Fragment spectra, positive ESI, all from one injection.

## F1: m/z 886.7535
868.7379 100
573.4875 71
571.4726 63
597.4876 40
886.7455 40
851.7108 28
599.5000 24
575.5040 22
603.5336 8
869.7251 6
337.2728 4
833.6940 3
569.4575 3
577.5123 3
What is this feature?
Fragment formulas: 868.7379 C55H98NO6+, 573.4875 C37H65O4+. Composition C55H100NO7+; not identified further. Likely class: Glycerolipids. Estimated probability 0.99. Retention time: 591 s.

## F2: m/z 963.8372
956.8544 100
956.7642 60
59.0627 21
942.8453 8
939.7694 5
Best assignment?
Unknown. Retention time: 619 s.

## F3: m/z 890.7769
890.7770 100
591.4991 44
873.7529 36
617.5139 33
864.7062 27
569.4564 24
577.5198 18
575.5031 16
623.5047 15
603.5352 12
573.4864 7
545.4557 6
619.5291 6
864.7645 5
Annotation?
Main product ions: 873.7529 C55H101O7+, 617.5139 C39H69O5+, 591.4991 C37H67O5+. Ion C55H104NO7+, likely [M+NH4]+ of C55H100O7; structure open. Likely class: Glycerolipids. Estimated probability 0.98. Retention time: 579 s.

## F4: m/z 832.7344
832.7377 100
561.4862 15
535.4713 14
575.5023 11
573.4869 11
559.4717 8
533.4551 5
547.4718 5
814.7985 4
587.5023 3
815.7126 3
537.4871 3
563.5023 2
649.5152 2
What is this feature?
Main product ions: 561.4862 C36H65O4+, 535.4713 C34H63O4+. Best ion formula, uncertain: C52H98NO6+. Retention time: 608 s.

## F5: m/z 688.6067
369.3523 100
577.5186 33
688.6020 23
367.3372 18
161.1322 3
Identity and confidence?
Fragments: 369.3523 C27H45+, 367.3372 C27H43+. Composition C47H78NO2+; not identified further. Likely class: Steroids and steroid derivatives. Estimated probability 0.99. Retention time: 627 s.

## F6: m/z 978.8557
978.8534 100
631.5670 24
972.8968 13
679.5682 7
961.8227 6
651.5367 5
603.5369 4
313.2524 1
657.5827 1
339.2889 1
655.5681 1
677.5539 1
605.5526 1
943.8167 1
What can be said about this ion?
Fragments: 679.5682 C45H75O4+, 631.5670 C41H75O4+. Best ion formula, uncertain: C63H112NO6+. Retention time: 644 s.

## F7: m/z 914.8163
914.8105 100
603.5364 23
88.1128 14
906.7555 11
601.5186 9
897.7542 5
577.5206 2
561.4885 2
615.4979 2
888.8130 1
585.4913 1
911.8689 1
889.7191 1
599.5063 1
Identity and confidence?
Fragments: 603.5364 C39H71O4+, 601.5186 C39H69O4+, 577.5206 C37H69O4+. Composition C58H108NO6+; not identified further. Likely class: Glycerolipids. Estimated probability 0.99. Retention time: 601 s.

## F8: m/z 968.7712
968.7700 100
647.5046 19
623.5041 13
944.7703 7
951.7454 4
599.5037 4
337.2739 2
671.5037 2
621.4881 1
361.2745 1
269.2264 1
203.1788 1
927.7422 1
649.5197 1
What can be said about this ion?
Fragments: 951.7454 C63H99O6+, 647.5046 C43H67O4+, 623.5041 C41H67O4+. Composition C63H102NO6+; not identified further. Likely class: Glycerolipids. Estimated probability 0.99. Retention time: 596 s.

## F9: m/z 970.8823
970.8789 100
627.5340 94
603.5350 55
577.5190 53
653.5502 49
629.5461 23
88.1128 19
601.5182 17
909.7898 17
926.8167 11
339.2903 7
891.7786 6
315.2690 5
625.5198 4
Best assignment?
Composition C62H116NO6+; not identified further. Likely class: Glycerolipids. Estimated probability 0.91. Retention time: 634 s.

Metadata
Organism: Mus musculus
Preparation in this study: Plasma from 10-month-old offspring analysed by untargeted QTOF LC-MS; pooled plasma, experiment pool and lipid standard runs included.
Treatment: maternal control diet plus BPA
Material: plasma
Time: 10 months
Dataset: Metabolomics Workbench ST000670 - GNPS - Exposure to high fat diets and bisphenol
